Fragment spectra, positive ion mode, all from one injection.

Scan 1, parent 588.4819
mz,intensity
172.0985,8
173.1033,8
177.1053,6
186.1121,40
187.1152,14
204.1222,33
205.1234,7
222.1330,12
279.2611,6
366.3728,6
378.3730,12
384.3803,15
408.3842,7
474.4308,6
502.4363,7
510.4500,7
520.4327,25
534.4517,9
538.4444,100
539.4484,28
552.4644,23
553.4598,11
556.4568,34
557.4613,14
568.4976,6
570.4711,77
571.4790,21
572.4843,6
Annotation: Ion C33H66NO7+, likely [M+H]+ of C33H65NO7; structure open. tR 9.4 min.
Peak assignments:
186.1121 = C9H16NO3+
204.1222 = C9H18NO4+
222.1330 = C9H20NO5+
366.3728 = C24H48NO+
378.3730 = C25H48NO+
408.3842 = C26H50NO2+
474.4308 = C31H56NO2+
510.4500 = C31H60NO4+
534.4517 = C33H60NO4+
538.4444 = C32H60NO5+
552.4644 = C33H62NO5+
556.4568 = C32H62NO6+
570.4711 = C33H64NO6+

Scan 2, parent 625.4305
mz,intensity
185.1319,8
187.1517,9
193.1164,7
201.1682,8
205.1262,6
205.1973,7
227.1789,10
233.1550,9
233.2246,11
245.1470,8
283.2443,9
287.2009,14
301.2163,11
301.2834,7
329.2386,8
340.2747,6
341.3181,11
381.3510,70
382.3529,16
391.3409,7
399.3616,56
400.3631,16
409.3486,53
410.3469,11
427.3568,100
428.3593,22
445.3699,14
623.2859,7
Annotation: Ion C35H61O9+, likely [M+H]+ of C35H60O9; structure open. tR 7.7 min.
Peak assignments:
185.1319 = C14H17+
227.1789 = C17H23+
287.2009 = C19H27O2+
301.2163 = C20H29O2+
381.3510 = C28H45+
391.3409 = C22H47O5+
399.3616 = C28H47O+
427.3568 = C29H47O2+

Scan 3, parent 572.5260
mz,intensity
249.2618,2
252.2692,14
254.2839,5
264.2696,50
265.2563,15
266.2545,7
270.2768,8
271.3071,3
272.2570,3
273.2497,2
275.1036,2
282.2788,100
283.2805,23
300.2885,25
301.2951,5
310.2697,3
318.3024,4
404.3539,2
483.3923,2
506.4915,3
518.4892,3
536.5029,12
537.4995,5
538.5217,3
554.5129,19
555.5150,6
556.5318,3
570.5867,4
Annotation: Ion C34H70NO5+, likely [M+H]+ of C34H69NO5; structure open. tR 10.1 min.
Peak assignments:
252.2692 = C17H34N+
254.2839 = C17H36N+
264.2696 = C18H34N+
282.2788 = C18H36NO+
300.2885 = C18H38NO2+
536.5029 = C34H66NO3+
554.5129 = C34H68NO4+

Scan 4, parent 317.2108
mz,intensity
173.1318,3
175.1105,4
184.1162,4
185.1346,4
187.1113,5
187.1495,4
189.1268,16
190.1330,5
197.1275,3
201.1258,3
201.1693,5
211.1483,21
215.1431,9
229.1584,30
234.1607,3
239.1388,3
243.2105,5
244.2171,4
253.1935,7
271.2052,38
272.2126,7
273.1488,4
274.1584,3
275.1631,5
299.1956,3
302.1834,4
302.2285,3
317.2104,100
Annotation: Ion C20H29O3+, likely [M+H]+ of C20H28O3; structure open. tR 6.5 min.
Peak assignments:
173.1318 = C13H17+
187.1113 = C13H15O+
189.1268 = C13H17O+
211.1483 = C16H19+
215.1431 = C15H19O+
229.1584 = C16H21O+
243.2105 = C18H27+
271.2052 = C19H27O+
272.2126 = C19H28O+•
273.1488 = C17H21O3+
275.1631 = C17H23O3+
317.2104 = C20H29O3+ (precursor)
Candidates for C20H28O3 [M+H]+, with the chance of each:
0.19 Pisiferic acid, CC(C)c1cc2c(cc1O)C1(C(=O)O)CCCC(C)(C)C1CC2
0.07 Abiesadine e, CC(C)C1=CCC2C(=C1)C(=O)CC1C(C)(C(=O)O)CCCC21C
0.07 7-oxo-13-epi-pimara-8,15-dien-18-oic acid, C=CC1(C)CCC2=C(C1)C(=O)CC1C(C)(C(=O)O)CCCC21C
0.03 CC(C)C1C=CC2=C(CCC3C(C)(C(=O)O)CCCC23C)C1=O
0.03 CC(C)C1CC2=CCC3C(C)(C(=O)O)CCCC3(C)C2=CC1=O (in silico)
0.61 not listed

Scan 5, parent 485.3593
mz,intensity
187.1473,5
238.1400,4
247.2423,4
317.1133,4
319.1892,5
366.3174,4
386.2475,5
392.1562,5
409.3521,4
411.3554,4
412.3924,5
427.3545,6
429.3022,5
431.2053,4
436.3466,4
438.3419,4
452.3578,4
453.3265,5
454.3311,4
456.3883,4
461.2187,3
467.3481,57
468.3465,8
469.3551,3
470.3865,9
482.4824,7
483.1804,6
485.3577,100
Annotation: Ion formula C29H50NaO4+; adduct and structure open. This ion alone may not settle the call. tR 8.9 min.
Peak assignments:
187.1473 = C14H19+
247.2423 = C18H31+
427.3545 = C27H48NaO2+
467.3481 = C29H48NaO3+
485.3577 = C29H50NaO4+ (precursor)

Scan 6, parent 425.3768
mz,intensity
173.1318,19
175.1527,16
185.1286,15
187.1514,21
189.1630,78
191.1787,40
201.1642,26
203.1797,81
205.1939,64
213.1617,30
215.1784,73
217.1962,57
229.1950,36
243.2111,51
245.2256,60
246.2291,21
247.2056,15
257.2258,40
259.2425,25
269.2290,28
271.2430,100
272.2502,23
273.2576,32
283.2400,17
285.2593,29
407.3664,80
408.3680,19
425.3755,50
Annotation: Ion formula C30H49O+; adduct and structure open. tR 10.0 min.
Peak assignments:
173.1318 = C13H17+
189.1630 = C14H21+
191.1787 = C14H23+
201.1642 = C15H21+
203.1797 = C15H23+
205.1939 = C15H25+
215.1784 = C16H23+
229.1950 = C17H25+
243.2111 = C18H27+
245.2256 = C18H29+
247.2056 = C17H27O+
257.2258 = C19H29+
259.2425 = C19H31+
271.2430 = C20H31+
272.2502 = C20H32+•
273.2576 = C20H33+
407.3664 = C30H47+
425.3755 = C30H49O+ (precursor)

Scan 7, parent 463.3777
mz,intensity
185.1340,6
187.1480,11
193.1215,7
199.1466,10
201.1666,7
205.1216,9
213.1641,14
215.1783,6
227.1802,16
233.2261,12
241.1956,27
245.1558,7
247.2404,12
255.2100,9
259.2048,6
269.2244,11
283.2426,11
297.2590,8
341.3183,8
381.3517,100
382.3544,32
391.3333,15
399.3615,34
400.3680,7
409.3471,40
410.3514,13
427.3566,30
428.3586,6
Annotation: Ion C29H51O4+, likely [M+H]+ of C29H50O4; structure open. tR 8.9 min.
Peak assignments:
187.1480 = C14H19+
193.1215 = C12H17O2+
205.1216 = C13H17O2+
213.1641 = C16H21+
215.1783 = C16H23+
227.1802 = C17H23+
233.2261 = C17H29+
241.1956 = C18H25+
259.2048 = C18H27O+
341.3183 = C25H41+
381.3517 = C28H45+
399.3615 = C28H47O+
409.3471 = C29H45O+
427.3566 = C29H47O2+

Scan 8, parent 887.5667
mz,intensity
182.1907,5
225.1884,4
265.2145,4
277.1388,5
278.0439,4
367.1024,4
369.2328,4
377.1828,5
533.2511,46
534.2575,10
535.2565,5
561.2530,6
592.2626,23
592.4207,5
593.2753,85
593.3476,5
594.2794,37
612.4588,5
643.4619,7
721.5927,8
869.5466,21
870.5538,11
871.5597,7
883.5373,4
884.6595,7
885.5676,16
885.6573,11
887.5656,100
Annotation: Ion C55H75N4O6+, likely [M+H]+ of C55H74N4O6; structure open. tR 11.1 min.
Peak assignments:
182.1907 = C12H24N+
277.1388 = C11H21N2O6+
367.1024 = C18H15N4O5+
369.2328 = C26H29N2+
533.2511 = C30H35N3O6+•
534.2575 = C30H36N3O6+
593.2753 = C35H37N4O5+
593.3476 = C37H45N4O3+
643.4619 = C45H59N2O+
887.5656 = C55H75N4O6+ (precursor)

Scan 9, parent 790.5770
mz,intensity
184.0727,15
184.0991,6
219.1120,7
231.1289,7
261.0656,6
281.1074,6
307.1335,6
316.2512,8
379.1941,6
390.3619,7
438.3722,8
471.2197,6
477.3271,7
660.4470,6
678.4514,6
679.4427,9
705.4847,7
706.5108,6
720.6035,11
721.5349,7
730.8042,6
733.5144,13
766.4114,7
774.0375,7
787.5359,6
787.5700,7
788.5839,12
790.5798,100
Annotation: [M+H]+ of PC O-38:7, C46H80NO7P (rule-based lipid annotation). Sum composition; the individual chains are not resolved. tR 11.1 min.
Peak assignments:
184.0727 = C5H15NO4P+
307.1335 = C20H19O3+
678.4514 = C38H65NO7P+
705.4847 = C41H70O7P+
706.5108 = C45H71O4P+•
733.5144 = C43H74O7P+
790.5798 = C46H81NO7P+ (precursor)

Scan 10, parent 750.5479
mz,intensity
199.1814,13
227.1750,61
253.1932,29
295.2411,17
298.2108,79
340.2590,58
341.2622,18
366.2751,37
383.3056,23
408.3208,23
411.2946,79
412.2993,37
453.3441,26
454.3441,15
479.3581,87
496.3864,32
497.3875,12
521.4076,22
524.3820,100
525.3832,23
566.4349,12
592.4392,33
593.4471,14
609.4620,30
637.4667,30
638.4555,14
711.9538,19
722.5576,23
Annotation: Ion C39H72N7O7+, likely [M+H]+ of C39H71N7O7; structure open. Class: Carboxylic acids and derivatives. tR 6.7 min.
Peak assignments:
227.1750 = C12H23N2O2+
295.2411 = C22H31+
298.2108 = C13H26N6O2+•
340.2590 = C18H34N3O3+
366.2751 = C20H36N3O3+
383.3056 = C25H39N2O+
408.3208 = C23H42N3O3+
453.3441 = C24H45N4O4+
479.3581 = C26H47N4O4+
496.3864 = C26H50N5O4+
592.4392 = C27H58N7O7+

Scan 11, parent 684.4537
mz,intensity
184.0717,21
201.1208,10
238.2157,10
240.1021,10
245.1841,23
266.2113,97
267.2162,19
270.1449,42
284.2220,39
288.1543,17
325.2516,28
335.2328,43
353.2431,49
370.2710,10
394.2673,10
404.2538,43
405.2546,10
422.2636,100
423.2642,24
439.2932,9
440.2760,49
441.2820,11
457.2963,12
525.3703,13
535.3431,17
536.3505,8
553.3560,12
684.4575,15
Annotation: Ion C34H62N5O9+, likely [M+H]+ of C34H61N5O9; structure open. Class: Peptidomimetics. tR 7.3 min.
Peak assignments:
184.0717 = C7H10N3O3+
238.2157 = C15H28NO+
240.1021 = C15H14NO2+
266.2113 = C16H28NO2+
270.1449 = C12H20N3O4+
284.2220 = C16H30NO3+
288.1543 = C12H22N3O5+
325.2516 = C23H33O+
335.2328 = C19H31N2O3+
353.2431 = C19H33N2O4+
404.2538 = C22H34N3O4+
422.2636 = C22H36N3O5+
440.2760 = C22H38N3O6+
525.3703 = C32H49N2O4+
684.4575 = C34H62N5O9+ (precursor)

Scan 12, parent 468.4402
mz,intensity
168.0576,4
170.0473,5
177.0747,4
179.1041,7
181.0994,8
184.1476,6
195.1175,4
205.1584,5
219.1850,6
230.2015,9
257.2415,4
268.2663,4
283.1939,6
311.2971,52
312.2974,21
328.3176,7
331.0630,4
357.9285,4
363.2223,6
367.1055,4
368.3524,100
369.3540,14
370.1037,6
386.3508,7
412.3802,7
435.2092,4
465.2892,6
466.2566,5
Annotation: Ion formula C29H58NO3+; adduct and structure open. tR 8.0 min.
Peak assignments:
205.1584 = C14H21O+
368.3524 = C23H46NO2+

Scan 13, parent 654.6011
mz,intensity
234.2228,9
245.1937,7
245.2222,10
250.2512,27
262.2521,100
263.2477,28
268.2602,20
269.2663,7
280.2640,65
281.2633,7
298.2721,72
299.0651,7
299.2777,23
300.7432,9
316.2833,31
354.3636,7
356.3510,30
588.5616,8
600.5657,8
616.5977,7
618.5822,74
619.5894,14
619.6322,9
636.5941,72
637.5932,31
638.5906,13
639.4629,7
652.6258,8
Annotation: Ion C40H80NO5+, likely [M+H]+ of C40H79NO5; structure open. tR 11.8 min.
Peak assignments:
262.2521 = C18H32N+
280.2640 = C18H34NO+
316.2833 = C18H38NO3+
356.3510 = C22H46NO2+
618.5822 = C40H76NO3+
636.5941 = C40H78NO4+

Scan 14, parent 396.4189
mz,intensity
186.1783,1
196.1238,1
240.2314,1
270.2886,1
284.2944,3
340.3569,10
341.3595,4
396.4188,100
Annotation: Ion C26H54NO+, likely [M+H]+ of C26H53NO; structure open. Class: Fatty Acyls. tR 10.8 min.
Peak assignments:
240.2314 = C15H30NO+
284.2944 = C18H38NO+
340.3569 = C22H46NO+
396.4188 = C26H54NO+ (precursor)
Candidates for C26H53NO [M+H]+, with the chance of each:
0.08 N,N-dibutyloctadecanamide, CCCCCCCCCCCCCCCCCC(=O)N(CCCC)CCCC
0.03 N,N-bis(2-methylpropyl)octadecanamide, CCCCCCCCCCCCCCCCCC(=O)N(CC(C)C)CC(C)C
0.89 not listed

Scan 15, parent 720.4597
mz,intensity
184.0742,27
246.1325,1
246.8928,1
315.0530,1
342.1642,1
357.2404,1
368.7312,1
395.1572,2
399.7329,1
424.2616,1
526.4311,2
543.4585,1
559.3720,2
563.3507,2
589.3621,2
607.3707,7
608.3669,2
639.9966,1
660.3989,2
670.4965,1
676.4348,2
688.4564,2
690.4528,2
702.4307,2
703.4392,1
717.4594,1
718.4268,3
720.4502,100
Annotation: PC 32:7, C40H66NO8P, [M+H]+; phosphatidylcholine by its class-specific fragments. tR 7.6 min.
Peak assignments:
246.1325 = C11H20NO5+
424.2616 = C23H39NO4P+
563.3507 = C32H52O6P+
589.3621 = C34H54O6P+
660.3989 = C37H59NO7P+
676.4348 = C38H63NO7P+

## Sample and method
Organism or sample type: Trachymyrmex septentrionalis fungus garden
MS platform: maXis
Extract: dichloromethane/methanol
Method: C18 reversed phase, ESI, maXis Q-TOF
Material: fungus garden
Study: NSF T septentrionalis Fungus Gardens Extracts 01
